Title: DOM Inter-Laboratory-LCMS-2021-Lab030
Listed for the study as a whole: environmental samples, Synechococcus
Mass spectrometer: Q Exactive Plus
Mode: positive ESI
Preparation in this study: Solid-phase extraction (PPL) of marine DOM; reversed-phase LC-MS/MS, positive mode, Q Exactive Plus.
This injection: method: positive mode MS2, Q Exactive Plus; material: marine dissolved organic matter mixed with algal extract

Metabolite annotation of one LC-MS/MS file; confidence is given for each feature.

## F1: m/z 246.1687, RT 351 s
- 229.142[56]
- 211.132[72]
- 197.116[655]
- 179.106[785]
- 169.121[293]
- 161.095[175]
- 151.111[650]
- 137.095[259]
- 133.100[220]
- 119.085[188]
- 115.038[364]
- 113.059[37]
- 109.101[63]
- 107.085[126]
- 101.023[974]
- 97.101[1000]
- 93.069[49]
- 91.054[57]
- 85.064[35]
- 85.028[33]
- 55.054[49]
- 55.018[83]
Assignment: The ion is C12H24NO4+.
Peaks:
  229.142 = C12H21O4+ (NH3 lost)
  211.132 = C12H19O3+ (H2O + NH3 lost)
  197.116 = C11H17O3+ (CH7NO lost)
  179.106 = C11H15O2+ (CH9NO2 lost)
  169.121 = C10H17O2+ (C2H7NO2 lost)
  161.095 = C11H13O+ (CH11NO3 lost)
  151.111 = C10H15O+ (C2H9NO3 lost)
  137.095 = C9H13O+
  133.100 = C10H13+
  119.085 = C9H11+
  115.038 = C5H7O3+
  109.101 = C8H13+
  107.085 = C8H11+
  101.023 = C4H5O3+
  97.101 = C7H13+
  93.069 = C7H9+
  91.054 = C7H7+
  55.054 = C4H7+
  55.018 = C3H3O+

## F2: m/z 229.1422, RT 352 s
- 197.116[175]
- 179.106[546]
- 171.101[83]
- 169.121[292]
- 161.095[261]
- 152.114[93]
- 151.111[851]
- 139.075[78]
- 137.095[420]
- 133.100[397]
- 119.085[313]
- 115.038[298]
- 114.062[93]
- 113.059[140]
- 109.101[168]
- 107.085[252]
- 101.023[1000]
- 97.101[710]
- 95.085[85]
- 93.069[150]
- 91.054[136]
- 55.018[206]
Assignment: Likely formula C12H20O4 ([M+H]+, ion C12H21O4+).
Peaks:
  197.116 = C11H17O3+ (CH4O lost)
  179.106 = C11H15O2+ (CH6O2 lost)
  171.101 = C9H15O3+ (C3H6O lost)
  169.121 = C10H17O2+ (C2H4O2 lost)
  161.095 = C11H13O+ (CH8O3 lost)
  151.111 = C10H15O+ (C2H6O3 lost)
  139.075 = C8H11O2+ (C4H10O2 lost)
  137.095 = C9H13O+ (C3H8O3 lost)
  133.100 = C10H13+ (C2H8O4 lost)
  119.085 = C9H11+
  115.038 = C5H7O3+
  113.059 = C6H9O2+
  109.101 = C8H13+
  107.085 = C8H11+
  101.023 = C4H5O3+
  97.101 = C7H13+
  95.085 = C7H11+
  93.069 = C7H9+
  91.054 = C7H7+
  55.018 = C3H3O+

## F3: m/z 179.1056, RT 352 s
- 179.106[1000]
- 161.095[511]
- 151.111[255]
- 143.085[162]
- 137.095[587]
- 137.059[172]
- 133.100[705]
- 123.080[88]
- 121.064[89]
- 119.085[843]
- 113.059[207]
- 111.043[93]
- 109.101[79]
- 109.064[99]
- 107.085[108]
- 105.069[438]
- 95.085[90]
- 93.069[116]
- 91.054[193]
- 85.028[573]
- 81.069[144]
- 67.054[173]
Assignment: The ion is C11H15O2+.
Peaks:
  179.106 = C11H15O2+ precursor
  161.095 = C11H13O+ (H2O lost)
  151.111 = C10H15O+ (CO lost)
  143.085 = C11H11+ (2 H2O lost)
  137.095 = C9H13O+ (C2H2O lost)
  137.059 = C8H9O2+ (C3H6 lost)
  133.100 = C10H13+ (CH2O2 lost)
  123.080 = C8H11O+ (C3H4O lost)
  121.064 = C8H9O+ (C3H6O lost)
  119.085 = C9H11+ (C2H4O2 lost)
  113.059 = C6H9O2+ (C5H6 lost)
  111.043 = C6H7O2+ (C5H8 lost)
  109.101 = C8H13+ (C3H2O2 lost)
  109.064 = C7H9O+ (C4H6O lost)
  107.085 = C8H11+ (C3H4O2 lost)
  105.069 = C8H9+ (C3H6O2 lost)
  95.085 = C7H11+ (C4H4O2 lost)
  93.069 = C7H9+ (C4H6O2 lost)
  91.054 = C7H7+ (C4H8O2 lost)
  85.028 = C4H5O2+ (C7H10 lost)
  81.069 = C6H9+ (C5H6O2 lost)
  67.054 = C5H7+

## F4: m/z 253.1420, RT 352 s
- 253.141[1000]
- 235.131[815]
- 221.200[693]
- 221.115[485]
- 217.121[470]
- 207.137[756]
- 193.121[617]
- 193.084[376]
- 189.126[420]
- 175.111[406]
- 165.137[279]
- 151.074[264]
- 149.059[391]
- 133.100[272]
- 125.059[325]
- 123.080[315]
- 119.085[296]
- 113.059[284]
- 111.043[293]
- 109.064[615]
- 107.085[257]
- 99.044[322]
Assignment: The ion is C14H21O4+.
Peaks:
  253.141 = C14H21O4+ precursor
  235.131 = C14H19O3+ (H2O lost)
  221.115 = C13H17O3+ (CH4O lost)
  217.121 = C14H17O2+ (2 H2O lost)
  207.137 = C13H19O2+ (CH2O2 lost)
  193.121 = C12H17O2+ (C2H4O2 lost)
  193.084 = C11H13O3+ (C3H8O lost)
  189.126 = C13H17O+ (CH2O2 + H2O lost)
  175.111 = C12H15O+ (C2H6O3 lost)
  151.074 = C9H11O2+
  149.059 = C9H9O2+
  133.100 = C10H13+
  125.059 = C7H9O2+
  123.080 = C8H11O+
  119.085 = C9H11+
  113.059 = C6H9O2+
  111.043 = C6H7O2+
  109.064 = C7H9O+
  107.085 = C8H11+
  99.044 = C5H7O2+

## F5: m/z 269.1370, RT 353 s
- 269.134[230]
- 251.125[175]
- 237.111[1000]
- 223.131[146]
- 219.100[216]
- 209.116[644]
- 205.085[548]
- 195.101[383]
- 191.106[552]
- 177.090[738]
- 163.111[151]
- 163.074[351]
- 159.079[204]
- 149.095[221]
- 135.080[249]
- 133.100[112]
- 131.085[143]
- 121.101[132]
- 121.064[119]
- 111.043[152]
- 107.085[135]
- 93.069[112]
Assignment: The ion is C14H21O5+.
Peaks:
  269.134 = C14H21O5+ precursor
  237.111 = C13H17O4+ (CH4O lost)
  223.131 = C13H19O3+ (CH2O2 lost)
  219.100 = C13H15O3+ (CH6O2 lost)
  209.116 = C12H17O3+ (C2H4O2 lost)
  205.085 = C12H13O3+ (C2H8O2 lost)
  195.101 = C11H15O3+ (C3H6O2 lost)
  191.106 = C12H15O2+ (C2H6O3 lost)
  177.090 = C11H13O2+ (C3H8O3 lost)
  163.111 = C11H15O+
  163.074 = C10H11O2+
  159.079 = C11H11O+
  149.095 = C10H13O+
  135.080 = C9H11O+
  133.100 = C10H13+
  131.085 = C10H11+
  121.064 = C8H9O+
  111.043 = C6H7O2+
  107.085 = C8H11+
  93.069 = C7H9+

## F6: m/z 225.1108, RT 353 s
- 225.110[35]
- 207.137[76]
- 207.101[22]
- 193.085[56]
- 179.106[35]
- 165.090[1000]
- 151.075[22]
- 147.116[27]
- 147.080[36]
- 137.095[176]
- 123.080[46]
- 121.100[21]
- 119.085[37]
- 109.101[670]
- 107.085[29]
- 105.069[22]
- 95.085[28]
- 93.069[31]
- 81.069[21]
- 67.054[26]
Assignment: The ion is C12H17O4+.
Peaks:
  225.110 = C12H17O4+ precursor
  193.085 = C11H13O3+ (CH4O lost)
  165.090 = C10H13O2+ (C2H4O2 lost)
  137.095 = C9H13O+ (C3H4O3 lost)
  123.080 = C8H11O+
  109.101 = C8H13+

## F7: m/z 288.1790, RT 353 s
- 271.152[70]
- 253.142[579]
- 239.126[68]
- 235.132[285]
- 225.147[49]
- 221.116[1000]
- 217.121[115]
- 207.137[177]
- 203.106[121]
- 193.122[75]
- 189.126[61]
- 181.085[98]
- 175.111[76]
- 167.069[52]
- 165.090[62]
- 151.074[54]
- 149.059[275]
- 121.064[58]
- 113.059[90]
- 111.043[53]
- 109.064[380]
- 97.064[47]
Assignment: The ion is C14H26NO5+.
Peaks:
  271.152 = C14H23O5+ (NH3 lost)
  253.142 = C14H21O4+ (H2O + NH3 lost)
  239.126 = C13H19O4+ (CH7NO lost)
  235.132 = C14H19O3+ (2 H2O + NH3 lost)
  225.147 = C13H21O3+ (CH5NO2 lost)
  221.116 = C13H17O3+ (CH9NO2 lost)
  217.121 = C14H17O2+ (H9NO3 lost)
  207.137 = C13H19O2+ (CH7NO3 lost)
  203.106 = C13H15O2+ (CH11NO3 lost)
  193.122 = C12H17O2+ (C2H9NO3 lost)
  189.126 = C13H17O+ (CH9NO4 lost)
  175.111 = C12H15O+
  151.074 = C9H11O2+
  149.059 = C9H9O2+
  121.064 = C8H9O+
  113.059 = C6H9O2+
  111.043 = C6H7O2+
  109.064 = C7H9O+
  97.064 = C6H9O+

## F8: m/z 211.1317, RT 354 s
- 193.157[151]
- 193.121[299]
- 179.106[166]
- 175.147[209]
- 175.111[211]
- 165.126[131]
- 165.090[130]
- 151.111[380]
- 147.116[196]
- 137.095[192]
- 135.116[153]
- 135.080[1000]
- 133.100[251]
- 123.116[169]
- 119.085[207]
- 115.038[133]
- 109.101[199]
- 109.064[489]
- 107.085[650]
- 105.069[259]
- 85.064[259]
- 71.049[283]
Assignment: The ion is C12H19O3+.
Peaks:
  193.121 = C12H17O2+ (H2O lost)
  179.106 = C11H15O2+ (CH4O lost)
  175.111 = C12H15O+ (2 H2O lost)
  165.126 = C11H17O+ (CH2O2 lost)
  165.090 = C10H13O2+ (C2H6O lost)
  151.111 = C10H15O+ (C2H4O2 lost)
  147.116 = C11H15+ (CH2O2 + H2O lost)
  137.095 = C9H13O+ (C3H6O2 lost)
  135.116 = C10H15+ (C2H4O3 lost)
  135.080 = C9H11O+ (C3H8O2 lost)
  133.100 = C10H13+ (C2H6O3 lost)
  123.116 = C9H15+ (C3H4O3 lost)
  119.085 = C9H11+ (C3H8O3 lost)
  115.038 = C5H7O3+ (C7H12 lost)
  109.101 = C8H13+
  109.064 = C7H9O+
  107.085 = C8H11+
  105.069 = C8H9+
  85.064 = C5H9O+
  71.049 = C4H7O+

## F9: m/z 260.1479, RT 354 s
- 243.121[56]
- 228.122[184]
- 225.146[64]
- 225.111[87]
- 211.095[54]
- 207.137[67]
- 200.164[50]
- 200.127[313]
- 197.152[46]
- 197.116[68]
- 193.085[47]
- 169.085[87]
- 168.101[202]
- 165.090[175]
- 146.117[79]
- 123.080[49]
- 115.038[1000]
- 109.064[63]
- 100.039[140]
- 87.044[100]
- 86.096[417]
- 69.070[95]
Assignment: The ion is C12H22NO5+. Class: Carboxylic acids and derivatives.
Peaks:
  243.121 = C12H19O5+ (NH3 lost)
  228.122 = C11H18NO4+ (CH4O lost)
  225.111 = C12H17O4+ (H2O + NH3 lost)
  211.095 = C11H15O4+ (CH7NO lost)
  200.127 = C10H18NO3+ (C2H4O2 lost)
  197.116 = C11H17O3+ (CH5NO2 lost)
  193.085 = C11H13O3+ (CH9NO2 lost)
  169.085 = C9H13O3+ (C3H9NO2 lost)
  168.101 = C9H14NO2+ (C3H8O3 lost)
  165.090 = C10H13O2+ (C2H9NO3 lost)
  146.117 = C7H16NO2+
  123.080 = C8H11O+
  115.038 = C5H7O3+
  109.064 = C7H9O+
  100.039 = C4H6NO2+
  87.044 = C4H7O2+
  86.096 = C5H12N+
  69.070 = C5H9+

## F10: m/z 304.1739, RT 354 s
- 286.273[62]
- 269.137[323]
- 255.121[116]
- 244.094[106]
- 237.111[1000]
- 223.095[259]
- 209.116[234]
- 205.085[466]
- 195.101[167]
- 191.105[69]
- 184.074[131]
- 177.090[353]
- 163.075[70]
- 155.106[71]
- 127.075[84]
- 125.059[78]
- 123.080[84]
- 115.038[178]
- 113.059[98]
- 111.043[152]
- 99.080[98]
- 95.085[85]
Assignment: Likely formula C14H22O6 ([M+NH4]+, ion C14H26NO6+).
Peaks:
  269.137 = C14H21O5+ (H2O + NH3 lost)
  255.121 = C13H19O5+ (CH7NO lost)
  237.111 = C13H17O4+ (CH9NO2 lost)
  223.095 = C12H15O4+ (C2H11NO2 lost)
  209.116 = C12H17O3+ (C2H9NO3 lost)
  205.085 = C12H13O3+ (C2H13NO3 lost)
  195.101 = C11H15O3+
  191.105 = C12H15O2+
  177.090 = C11H13O2+
  163.075 = C10H11O2+
  155.106 = C9H15O2+
  127.075 = C7H11O2+
  125.059 = C7H9O2+
  123.080 = C8H11O+
  115.038 = C5H7O3+
  113.059 = C6H9O2+
  111.043 = C6H7O2+
  99.080 = C6H11O+
  95.085 = C7H11+

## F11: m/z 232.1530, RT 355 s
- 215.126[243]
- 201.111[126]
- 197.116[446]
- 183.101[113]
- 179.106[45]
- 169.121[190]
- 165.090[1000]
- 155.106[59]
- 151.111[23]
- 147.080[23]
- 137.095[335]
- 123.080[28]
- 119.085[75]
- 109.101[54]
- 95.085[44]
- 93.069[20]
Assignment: The ion is C11H22NO4+.
Peaks:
  215.126 = C11H19O4+ (NH3 lost)
  201.111 = C10H17O4+ (CH5N lost)
  197.116 = C11H17O3+ (H2O + NH3 lost)
  183.101 = C10H15O3+ (CH7NO lost)
  179.106 = C11H15O2+ (2 H2O + NH3 lost)
  169.121 = C10H17O2+ (CH5NO2 lost)
  165.090 = C10H13O2+ (CH9NO2 lost)
  155.106 = C9H15O2+ (C2H7NO2 lost)
  137.095 = C9H13O+ (C2H9NO3 lost)
  119.085 = C9H11+
  109.101 = C8H13+
  95.085 = C7H11+

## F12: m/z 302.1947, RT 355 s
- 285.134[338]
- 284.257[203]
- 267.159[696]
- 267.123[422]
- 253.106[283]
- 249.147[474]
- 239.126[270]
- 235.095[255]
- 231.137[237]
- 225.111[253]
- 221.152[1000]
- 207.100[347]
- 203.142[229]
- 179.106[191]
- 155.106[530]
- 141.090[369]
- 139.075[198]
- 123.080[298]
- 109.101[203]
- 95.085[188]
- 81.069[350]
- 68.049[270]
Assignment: The ion is C15H28NO5+.
Peaks:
  249.147 = C15H21O3+ (2 H2O + NH3 lost)
  239.126 = C13H19O4+ (C2H9NO lost)
  231.137 = C15H19O2+ (H9NO3 lost)
  225.111 = C12H17O4+ (C3H11NO lost)
  221.152 = C14H21O2+ (CH7NO3 lost)
  207.100 = C12H15O3+ (C3H13NO2 lost)
  203.142 = C14H19O+ (CH9NO4 lost)
  155.106 = C9H15O2+
  141.090 = C8H13O2+
  139.075 = C8H11O2+
  123.080 = C8H11O+
  109.101 = C8H13+
  95.085 = C7H11+
  81.069 = C6H9+
  68.049 = C4H6N+

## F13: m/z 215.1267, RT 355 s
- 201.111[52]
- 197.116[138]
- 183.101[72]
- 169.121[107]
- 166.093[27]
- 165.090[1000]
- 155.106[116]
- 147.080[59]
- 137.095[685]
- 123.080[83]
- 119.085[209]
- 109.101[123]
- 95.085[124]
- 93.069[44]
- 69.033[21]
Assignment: The ion is C11H19O4+.
Peaks:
  201.111 = C10H17O4+ (CH2 lost)
  197.116 = C11H17O3+ (H2O lost)
  183.101 = C10H15O3+ (CH4O lost)
  169.121 = C10H17O2+ (CH2O2 lost)
  165.090 = C10H13O2+ (CH6O2 lost)
  155.106 = C9H15O2+ (C2H4O2 lost)
  147.080 = C10H11O+ (CH8O3 lost)
  137.095 = C9H13O+ (C2H6O3 lost)
  123.080 = C8H11O+ (C3H8O3 lost)
  119.085 = C9H11+ (C2H8O4 lost)
  109.101 = C8H13+
  95.085 = C7H11+
  93.069 = C7H9+

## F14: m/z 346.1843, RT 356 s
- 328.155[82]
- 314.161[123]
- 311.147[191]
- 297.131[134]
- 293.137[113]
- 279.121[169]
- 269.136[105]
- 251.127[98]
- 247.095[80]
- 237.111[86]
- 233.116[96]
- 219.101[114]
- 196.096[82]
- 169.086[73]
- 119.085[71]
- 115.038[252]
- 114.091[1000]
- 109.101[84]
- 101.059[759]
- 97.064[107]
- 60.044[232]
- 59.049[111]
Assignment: The ion is C16H28NO7+.
Peaks:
  311.147 = C16H23O6+ (H2O + NH3 lost)
  297.131 = C15H21O6+ (CH7NO lost)
  293.137 = C16H21O5+ (2 H2O + NH3 lost)
  279.121 = C15H19O5+ (CH9NO2 lost)
  269.136 = C14H21O5+ (C2H7NO2 lost)
  251.127 = C14H19O4+ (C2H9NO3 lost)
  247.095 = C14H15O4+ (C2H13NO3 lost)
  237.111 = C13H17O4+
  233.116 = C14H17O3+
  219.101 = C13H15O3+
  196.096 = C10H14NO3+
  169.086 = C9H13O3+
  119.085 = C9H11+
  115.038 = C5H7O3+
  109.101 = C8H13+
  101.059 = C5H9O2+
  97.064 = C6H9O+
  59.049 = C3H7O+

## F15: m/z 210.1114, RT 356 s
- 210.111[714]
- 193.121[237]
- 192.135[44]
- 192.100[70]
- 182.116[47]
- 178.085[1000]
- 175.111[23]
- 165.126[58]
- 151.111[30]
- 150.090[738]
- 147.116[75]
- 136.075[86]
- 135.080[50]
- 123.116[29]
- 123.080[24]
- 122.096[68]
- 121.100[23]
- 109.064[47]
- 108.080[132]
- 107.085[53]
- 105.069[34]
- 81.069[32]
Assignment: The ion is C11H16NO3+.
Peaks:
  210.111 = C11H16NO3+ precursor
  192.100 = C11H14NO2+ (H2O lost)
  182.116 = C10H16NO2+ (CO lost)
  178.085 = C10H12NO2+ (CH4O lost)
  150.090 = C9H12NO+ (C2H4O2 lost)
  136.075 = C8H10NO+ (C3H6O2 lost)
  135.080 = C9H11O+ (C2H5NO2 lost)
  122.096 = C8H12N+ (C3H4O3 lost)
  109.064 = C7H9O+
  108.080 = C7H10N+
  107.085 = C8H11+

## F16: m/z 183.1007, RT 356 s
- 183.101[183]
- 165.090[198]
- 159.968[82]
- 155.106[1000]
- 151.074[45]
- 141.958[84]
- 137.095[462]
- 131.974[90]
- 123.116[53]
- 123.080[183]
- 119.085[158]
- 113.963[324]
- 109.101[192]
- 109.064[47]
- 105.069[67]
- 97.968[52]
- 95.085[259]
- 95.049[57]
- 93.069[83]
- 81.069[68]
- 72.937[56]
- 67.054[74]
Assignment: The ion is C10H15O3+.
Peaks:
  183.101 = C10H15O3+ precursor
  165.090 = C10H13O2+ (H2O lost)
  155.106 = C9H15O2+ (CO lost)
  151.074 = C9H11O2+ (CH4O lost)
  137.095 = C9H13O+ (CH2O2 lost)
  123.080 = C8H11O+ (C2H4O2 lost)
  119.085 = C9H11+ (CH2O2 + H2O lost)
  109.101 = C8H13+ (C2H2O3 lost)
  109.064 = C7H9O+ (C3H6O2 lost)
  105.069 = C8H9+ (C2H6O3 lost)
  95.085 = C7H11+ (C3H4O3 lost)
  95.049 = C6H7O+ (C4H8O2 lost)
  93.069 = C7H9+ (C3H6O3 lost)
  81.069 = C6H9+
  67.054 = C5H7+

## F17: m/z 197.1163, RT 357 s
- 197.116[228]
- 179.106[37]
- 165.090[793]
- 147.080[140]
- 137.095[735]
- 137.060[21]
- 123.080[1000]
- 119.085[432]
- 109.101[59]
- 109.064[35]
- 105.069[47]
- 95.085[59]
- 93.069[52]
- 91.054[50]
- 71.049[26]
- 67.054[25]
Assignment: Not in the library, but it fragments like Methyl jasmonate (CCC=CCC1C(=O)CCC1CC(=O)OC) offset by -28.0313 = -C2H4. Formula C11H16O3, [M+H]+. The link is tentative. May be an in-source fragment of F11.
Peaks:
  197.116 = C11H17O3+ precursor
  179.106 = C11H15O2+ (H2O lost)
  165.090 = C10H13O2+ (CH4O lost)
  147.080 = C10H11O+ (CH6O2 lost)
  137.095 = C9H13O+ (C2H4O2 lost)
  137.060 = C8H9O2+ (C3H8O lost)
  123.080 = C8H11O+ (C3H6O2 lost)
  119.085 = C9H11+ (C2H6O3 lost)
  109.101 = C8H13+ (C3H4O3 lost)
  109.064 = C7H9O+ (C4H8O2 lost)
  105.069 = C8H9+ (C3H8O3 lost)
  95.085 = C7H11+
  93.069 = C7H9+
  91.054 = C7H7+
  67.054 = C5H7+

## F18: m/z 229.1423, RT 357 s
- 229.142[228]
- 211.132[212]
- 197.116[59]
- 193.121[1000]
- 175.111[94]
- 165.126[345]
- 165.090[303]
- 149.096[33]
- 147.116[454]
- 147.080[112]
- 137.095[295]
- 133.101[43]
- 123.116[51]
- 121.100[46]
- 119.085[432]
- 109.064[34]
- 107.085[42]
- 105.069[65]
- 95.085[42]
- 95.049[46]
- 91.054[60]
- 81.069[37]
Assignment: The ion is C12H21O4+.
Peaks:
  229.142 = C12H21O4+ precursor
  211.132 = C12H19O3+ (H2O lost)
  197.116 = C11H17O3+ (CH4O lost)
  193.121 = C12H17O2+ (2 H2O lost)
  175.111 = C12H15O+ (3 H2O lost)
  165.126 = C11H17O+ (CH2O2 + H2O lost)
  165.090 = C10H13O2+ (C2H8O2 lost)
  147.116 = C11H15+ (CH6O4 lost)
  147.080 = C10H11O+ (C2H10O3 lost)
  137.095 = C9H13O+ (C3H8O3 lost)
  133.101 = C10H13+ (C2H8O4 lost)
  123.116 = C9H15+
  119.085 = C9H11+
  107.085 = C8H11+
  105.069 = C8H9+
  95.085 = C7H11+
  95.049 = C6H7O+
  91.054 = C7H7+

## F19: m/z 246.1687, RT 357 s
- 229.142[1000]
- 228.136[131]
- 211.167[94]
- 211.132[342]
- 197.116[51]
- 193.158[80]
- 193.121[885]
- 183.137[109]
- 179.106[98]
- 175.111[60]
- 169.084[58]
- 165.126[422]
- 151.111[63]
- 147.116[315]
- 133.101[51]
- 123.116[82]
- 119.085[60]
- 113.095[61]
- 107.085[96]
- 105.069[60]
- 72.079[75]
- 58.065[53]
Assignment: The ion is C12H24NO4+.
Peaks:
  229.142 = C12H21O4+ (NH3 lost)
  211.132 = C12H19O3+ (H2O + NH3 lost)
  197.116 = C11H17O3+ (CH7NO lost)
  193.121 = C12H17O2+ (2 H2O + NH3 lost)
  183.137 = C11H19O2+ (CH5NO2 lost)
  179.106 = C11H15O2+ (CH9NO2 lost)
  175.111 = C12H15O+ (H9NO3 lost)
  169.084 = C9H13O3+ (C3H11NO lost)
  165.126 = C11H17O+ (CH7NO3 lost)
  151.111 = C10H15O+ (C2H9NO3 lost)
  147.116 = C11H15+ (CH9NO4 lost)
  133.101 = C10H13+
  123.116 = C9H15+
  119.085 = C9H11+
  113.095 = C7H13O+
  107.085 = C8H11+
  105.069 = C8H9+

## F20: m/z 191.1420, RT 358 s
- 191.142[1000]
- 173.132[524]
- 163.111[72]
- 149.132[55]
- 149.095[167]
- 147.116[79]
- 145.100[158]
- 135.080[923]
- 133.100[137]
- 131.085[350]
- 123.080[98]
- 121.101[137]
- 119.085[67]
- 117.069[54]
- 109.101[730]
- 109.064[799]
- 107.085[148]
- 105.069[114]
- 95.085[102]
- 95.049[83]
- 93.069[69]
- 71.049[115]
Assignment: The ion is C13H19O+.
Peaks:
  191.142 = C13H19O+ precursor
  173.132 = C13H17+ (H2O lost)
  163.111 = C11H15O+ (C2H4 lost)
  149.132 = C11H17+ (C2H2O lost)
  149.095 = C10H13O+ (C3H6 lost)
  147.116 = C11H15+ (C2H4O lost)
  145.100 = C11H13+ (C2H6O lost)
  135.080 = C9H11O+ (C4H8 lost)
  133.100 = C10H13+ (C3H6O lost)
  131.085 = C10H11+ (C3H8O lost)
  123.080 = C8H11O+ (C5H8 lost)
  119.085 = C9H11+ (C4H8O lost)
  117.069 = C9H9+ (C4H10O lost)
  109.101 = C8H13+ (C5H6O lost)
  109.064 = C7H9O+ (C6H10 lost)
  107.085 = C8H11+ (C5H8O lost)
  105.069 = C8H9+ (C5H10O lost)
  95.085 = C7H11+ (C6H8O lost)
  95.049 = C6H7O+ (C7H12 lost)
  93.069 = C7H9+ (C6H10O lost)
  71.049 = C4H7O+
